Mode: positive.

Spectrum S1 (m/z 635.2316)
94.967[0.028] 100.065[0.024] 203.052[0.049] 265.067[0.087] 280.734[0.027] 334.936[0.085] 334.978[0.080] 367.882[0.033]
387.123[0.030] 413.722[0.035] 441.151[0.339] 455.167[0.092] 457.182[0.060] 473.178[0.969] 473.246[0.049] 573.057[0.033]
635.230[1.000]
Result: C29H40NaO14+; most likely C29H40O14 as [M+Na]+. No structure assigned. Likely class: Prenol lipids. Elutes at 6.0 min.
Peak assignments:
- 203.052 C6H12NaO6+
- 265.067 C11H14NaO6+
- 441.151 C22H26NaO8+
- 455.167 C23H28NaO8+
- 457.182 C23H30NaO8+
- 473.178 C23H30NaO9+
- 635.230 C29H40NaO14+ precursor

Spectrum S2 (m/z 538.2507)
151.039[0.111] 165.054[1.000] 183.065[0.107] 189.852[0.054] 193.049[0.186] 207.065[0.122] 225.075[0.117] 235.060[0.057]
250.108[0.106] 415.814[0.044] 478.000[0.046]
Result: Unknown. Elutes at 5.5 min.

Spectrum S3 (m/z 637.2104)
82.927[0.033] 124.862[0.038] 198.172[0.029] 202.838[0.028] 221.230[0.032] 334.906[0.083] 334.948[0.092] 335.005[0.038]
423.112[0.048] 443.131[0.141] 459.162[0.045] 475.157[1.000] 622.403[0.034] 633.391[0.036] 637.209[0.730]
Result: Composition C28H38NaO15+; not identified further. Elutes at 5.8 min.
Peak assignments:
- 443.131 C21H24NaO9+
- 459.162 C22H28NaO9+
- 475.157 C22H28NaO10+
- 637.209 C28H38NaO15+ precursor

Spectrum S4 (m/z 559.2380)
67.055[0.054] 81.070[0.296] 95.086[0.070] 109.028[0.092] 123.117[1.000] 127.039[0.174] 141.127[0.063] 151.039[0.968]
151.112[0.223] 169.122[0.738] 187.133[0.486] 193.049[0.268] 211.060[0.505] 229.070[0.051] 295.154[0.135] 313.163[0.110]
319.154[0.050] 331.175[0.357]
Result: C26H39O13+; most likely C26H38O13 as [M+H]+. No structure assigned. Elutes at 5.4 min.
Peak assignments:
- 67.055 C5H7+
- 81.070 C6H9+
- 95.086 C7H11+
- 109.028 C6H5O2+
- 123.117 C9H15+
- 127.039 C6H7O3+
- 141.127 C9H17O+
- 151.039 C8H7O3+
- 151.112 C10H15O+
- 169.122 C10H17O2+
- 187.133 C10H19O3+
- 193.049 C10H9O4+
- 211.060 C10H11O5+
- 229.070 C10H13O6+
- 295.154 C16H23O5+
- 313.163 C16H25O6+
- 319.154 C18H23O5+
- 331.175 C16H27O7+

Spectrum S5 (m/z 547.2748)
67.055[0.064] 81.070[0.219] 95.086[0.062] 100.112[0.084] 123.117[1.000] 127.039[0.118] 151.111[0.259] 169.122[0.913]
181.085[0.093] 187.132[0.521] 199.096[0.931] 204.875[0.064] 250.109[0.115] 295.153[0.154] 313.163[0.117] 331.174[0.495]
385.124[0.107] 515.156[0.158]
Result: C26H43O12+; most likely C26H42O12 as [M+H]+. No structure assigned. Likely class: Prenol lipids. Elutes at 5.7 min.
Peak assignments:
- 67.055 C5H7+
- 81.070 C6H9+
- 95.086 C7H11+
- 123.117 C9H15+
- 127.039 C6H7O3+
- 151.111 C10H15O+
- 169.122 C10H17O2+
- 181.085 C10H13O3+
- 187.132 C10H19O3+
- 199.096 C10H15O4+
- 295.153 C16H23O5+
- 313.163 C16H25O6+
- 331.174 C16H27O7+

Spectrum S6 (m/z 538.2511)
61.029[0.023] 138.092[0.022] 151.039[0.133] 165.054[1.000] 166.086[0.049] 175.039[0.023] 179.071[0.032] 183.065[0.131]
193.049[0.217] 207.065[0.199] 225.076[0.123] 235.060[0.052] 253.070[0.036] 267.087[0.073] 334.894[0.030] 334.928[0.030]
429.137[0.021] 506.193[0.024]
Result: Unassigned. Elutes at 5.4 min.

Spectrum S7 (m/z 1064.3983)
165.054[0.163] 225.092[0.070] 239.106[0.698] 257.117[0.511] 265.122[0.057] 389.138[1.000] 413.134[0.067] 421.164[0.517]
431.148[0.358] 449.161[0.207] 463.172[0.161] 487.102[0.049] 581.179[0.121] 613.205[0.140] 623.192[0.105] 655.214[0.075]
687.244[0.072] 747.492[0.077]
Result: No confident match or formula. Elutes at 5.7 min.

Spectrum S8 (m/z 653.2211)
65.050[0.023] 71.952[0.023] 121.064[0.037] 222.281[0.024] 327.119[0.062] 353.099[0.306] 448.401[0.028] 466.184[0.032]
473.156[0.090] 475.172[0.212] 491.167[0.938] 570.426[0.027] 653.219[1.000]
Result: C32H38NaO13+; most likely C32H38O13 as [M+Na]+. No structure assigned. Elutes at 5.9 min.
Peak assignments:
- 327.119 C17H20NaO5+
- 353.099 C18H18NaO6+
- 473.156 C26H26NaO7+
- 475.172 C26H28NaO7+
- 491.167 C26H28NaO8+
- 653.219 C32H38NaO13+ precursor
Ranked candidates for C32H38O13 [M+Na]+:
- CC=C1C(OC2OC(CO)C(O)C(O)C2O)OC=C(C(=O)OCCc2ccc(O)cc2)C1CC(=O)Oc1ccc(CCO)cc1, p=7%
- CC=C1C(OC2OC(CO)C(O)C(O)C2O)OC=C(C(=O)OCCc2ccc(O)cc2)C1CC(=O)OCCc1ccc(O)cc1, p=7%
- none of these, p=86%

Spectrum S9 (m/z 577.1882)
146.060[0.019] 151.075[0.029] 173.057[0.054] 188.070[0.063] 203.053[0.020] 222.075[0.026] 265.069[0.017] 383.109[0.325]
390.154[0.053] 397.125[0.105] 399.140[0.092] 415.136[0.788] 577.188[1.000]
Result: C26H34NaO13+; most likely C26H34O13 as [M+Na]+. No structure assigned. Elutes at 5.4 min.
Peak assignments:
- 173.057 C9H10NaO2+
- 383.109 C19H20NaO7+
- 397.125 C20H22NaO7+
- 399.140 C20H24NaO7+
- 415.136 C20H24NaO8+
- 577.188 C26H34NaO13+ precursor
Ranked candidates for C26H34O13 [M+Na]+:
- CC=C1C(OC2OC(CO)C(O)C(O)C2O)OC=C(C(=O)OC)C1CC(=O)OCCc1ccc(O)c(OC)c1, p=24%
- 4''-Methyloleuropein, CC=C1C(OC2OC(CO)C(O)C(O)C2O)OC=C(C(=O)OC)C1CC(=O)OCCc1ccc(OC)c(O)c1, p=5%
- COC(=O)C1=COC(OC2OC(CO)C(O)C(O)C2O)C(=CCO)C1CC(=O)OCCc1ccc(OC)cc1 (in silico), p=5%
- none of these, p=66%

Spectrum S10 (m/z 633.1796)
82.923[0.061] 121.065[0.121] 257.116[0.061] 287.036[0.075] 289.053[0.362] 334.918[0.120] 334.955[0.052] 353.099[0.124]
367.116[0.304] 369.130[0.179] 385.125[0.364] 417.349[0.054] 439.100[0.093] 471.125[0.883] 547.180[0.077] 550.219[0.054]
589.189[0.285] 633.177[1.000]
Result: C28H34NaO15+; most likely C28H34O15 as [M+Na]+. No structure assigned. Elutes at 5.6 min.
Peak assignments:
- 121.065 C8H9O+
- 289.053 C9H14NaO9+
- 353.099 C18H18NaO6+
- 367.116 C19H20NaO6+
- 369.130 C19H22NaO6+
- 385.125 C19H22NaO7+
- 439.100 C21H20NaO9+
- 471.125 C22H24NaO10+
- 589.189 C27H34NaO13+
- 633.177 C28H34NaO15+ precursor
Ranked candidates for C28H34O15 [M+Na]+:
- CC=C1C(OC2OC(COC(=O)CC(=O)O)C(O)C(O)C2O)OC=C(C(=O)OC)C1CC(=O)OCCc1ccc(O)cc1 (in silico), p=13%
- none of these, p=87%

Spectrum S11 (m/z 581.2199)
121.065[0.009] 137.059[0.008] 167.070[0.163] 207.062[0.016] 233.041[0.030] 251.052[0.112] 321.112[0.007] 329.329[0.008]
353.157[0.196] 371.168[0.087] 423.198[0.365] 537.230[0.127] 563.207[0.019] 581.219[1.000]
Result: C26H38NaO13+; most likely C26H38O13 as [M+Na]+. No structure assigned. Elutes at 5.4 min.
Peak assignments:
- 167.070 C9H11O3+
- 207.062 C9H12NaO4+
- 233.041 C10H10NaO5+
- 251.052 C10H12NaO6+
- 353.157 C16H26NaO7+
- 371.168 C16H28NaO8+
- 423.198 C20H32NaO8+
- 537.230 C25H38NaO11+
- 581.219 C26H38NaO13+ precursor
Ranked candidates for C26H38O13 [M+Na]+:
- C=CC1C(OC2OC(COC(=O)C(C)=CCCC(C)CCO)C(O)C(O)C2O)OC=C(C(=O)O)C1CC(=O)O, p=39%
- none of these, p=61%

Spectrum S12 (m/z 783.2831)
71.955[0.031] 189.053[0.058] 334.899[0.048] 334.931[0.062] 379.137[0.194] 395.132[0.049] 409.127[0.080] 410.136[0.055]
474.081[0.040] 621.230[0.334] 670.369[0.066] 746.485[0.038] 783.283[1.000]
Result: C38H48NaO16+; most likely C38H48O16 as [M+Na]+. No structure assigned. Elutes at 5.4 min.
Peak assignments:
- 189.053 C9H10NaO3+
- 395.132 C19H23O9+
- 410.136 C23H22O7+•
- 621.230 C32H38NaO11+
- 783.283 C38H48NaO16+ precursor
Ranked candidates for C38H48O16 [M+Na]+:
- COc1cc(C2OCC3C(c4cc(OC)c(OC(C)C(O)c5cc(OC)c(OC6OC(CO)C(O)C(O)C6O)c(OC)c5)c(OC)c4)OCC23)ccc1O (in silico), p=6%
- COc1cc(C2OCC3C(c4cc(OC)c(OC(CO)C(OC)c5ccc(OC6OC(CO)C(O)C(O)C6O)c(OC)c5)c(OC)c4)OCC23)ccc1O (in silico), p=6%
- COc1cc(C(OC)C(CO)Oc2c(OC)cc(C3Oc4c(OC)cc(C=CCO)cc4C3CO)cc2OC)ccc1OC1OC(CO)C(O)C(O)C1O (in silico), p=4%
- none of these, p=84%

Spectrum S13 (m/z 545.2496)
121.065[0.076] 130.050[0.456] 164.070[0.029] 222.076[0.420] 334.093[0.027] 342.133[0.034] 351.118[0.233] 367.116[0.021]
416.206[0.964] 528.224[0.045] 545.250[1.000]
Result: Composition C28H37N2O9+; not identified further. Elutes at 5.5 min.
Peak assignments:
- 121.065 C8H9O+
- 130.050 C5H8NO3+
- 222.076 C11H12NO4+
- 351.118 C16H19N2O7+
- 416.206 C23H30NO6+
- 528.224 C28H34NO9+
- 545.250 C28H37N2O9+ precursor

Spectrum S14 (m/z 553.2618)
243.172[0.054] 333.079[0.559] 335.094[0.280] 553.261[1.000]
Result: C26H42NaO11+; most likely C26H42O11 as [M+Na]+. No structure assigned. Likely class: Prenol lipids. Elutes at 5.6 min.
Peak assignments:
- 243.172 C15H24NaO+
- 333.079 C11H18NaO10+
- 335.094 C11H20NaO10+
- 553.261 C26H42NaO11+ precursor

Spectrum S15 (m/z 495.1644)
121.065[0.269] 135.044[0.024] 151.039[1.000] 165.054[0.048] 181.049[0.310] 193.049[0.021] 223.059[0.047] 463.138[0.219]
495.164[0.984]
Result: Precursor ion composition C27H27O9+; no structure assigned. Elutes at 5.6 min.
Peak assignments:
- 121.065 C8H9O+
- 151.039 C8H7O3+
- 165.054 C9H9O3+
- 181.049 C9H9O4+
- 223.059 C11H11O5+
- 463.138 C26H23O8+
- 495.164 C27H27O9+ precursor

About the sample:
Sample origin: Fraxinus pennsylvanica
Instrument: Orbitrap Fusion
Material: stem
Setting: botanical garden, adult live plants
Dataset: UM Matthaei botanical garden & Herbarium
